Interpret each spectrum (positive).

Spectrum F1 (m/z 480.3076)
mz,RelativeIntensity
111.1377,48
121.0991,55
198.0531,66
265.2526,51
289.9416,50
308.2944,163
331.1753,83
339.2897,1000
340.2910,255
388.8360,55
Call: lysophosphatidylethanolamine; LPE 18:1; C23H46NO7P; [M+H]+. Double-bond position and branching are not determined. RT = 6.6 min.
Annotated peaks: 198.0531 C5H13NO5P+ | 265.2526 C18H33O+ | 308.2944 C20H38NO+ | 339.2897 C21H39O3+

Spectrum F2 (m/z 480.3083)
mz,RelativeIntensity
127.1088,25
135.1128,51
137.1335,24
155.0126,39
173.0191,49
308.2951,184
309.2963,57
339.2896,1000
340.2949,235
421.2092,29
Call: Level 3: LPE 18:1 | C23H46NO7P | [M+H]+. The chain is known only by its carbons and double bonds. RT = 6.7 min.
Annotated peaks: 308.2951 C20H38NO+ | 339.2896 C21H39O3+

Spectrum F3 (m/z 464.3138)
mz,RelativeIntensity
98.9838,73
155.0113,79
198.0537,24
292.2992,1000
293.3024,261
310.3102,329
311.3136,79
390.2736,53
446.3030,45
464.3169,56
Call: C23H47NO6P+; most likely C23H46NO6P as [M+H]+. No structure assigned. Likely class: Glycerophospholipids. Estimated probability 0.98. RT = 6.8 min.
Annotated peaks: 98.9838 H4O4P+ | 155.0113 C3H8O5P+ | 292.2992 C20H38N+ | 310.3102 C20H40NO+ | 446.3030 C23H45NO5P+ loss of H2O | 464.3169 precursor
Structure candidates for C23H46NO6P [M+H]+, most likely first: 0.14 CCCCCC=CCC=CCCCCCCCCNCCOP(=O)(O)OCC(O)CO (in silico) | 0.86 other

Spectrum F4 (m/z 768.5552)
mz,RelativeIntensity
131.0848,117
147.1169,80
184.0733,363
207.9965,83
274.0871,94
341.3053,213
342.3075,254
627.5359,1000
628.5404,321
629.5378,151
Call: Composition C43H79NO8P+; not identified further. Estimated probability 0.96. RT = 7.9 min.
Annotated peaks: 131.0848 C10H11+ | 147.1169 C11H15+ | 184.0733 C5H15NO4P+ | 274.0871 C18H12NO2+ | 341.3053 C21H41O3+ | 627.5359 C41H71O4+

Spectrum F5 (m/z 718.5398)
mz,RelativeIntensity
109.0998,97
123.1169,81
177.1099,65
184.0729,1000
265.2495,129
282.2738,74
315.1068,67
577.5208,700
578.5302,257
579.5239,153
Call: Composition C39H77NO8P+; not identified further. Estimated probability 1.00. RT = 8.0 min.
Annotated peaks: 123.1169 C9H15+ | 184.0729 C5H15NO4P+ | 577.5208 C37H69O4+

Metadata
Organism or sample type: Homo sapiens
MS platform: maXis
Sample metadata: material: breast milk; extract: methanol-water (4:1); method: positive ESI, C18 RP-UPLC, maXis Impact, 5 uL injection; clinical group: healthy
Repository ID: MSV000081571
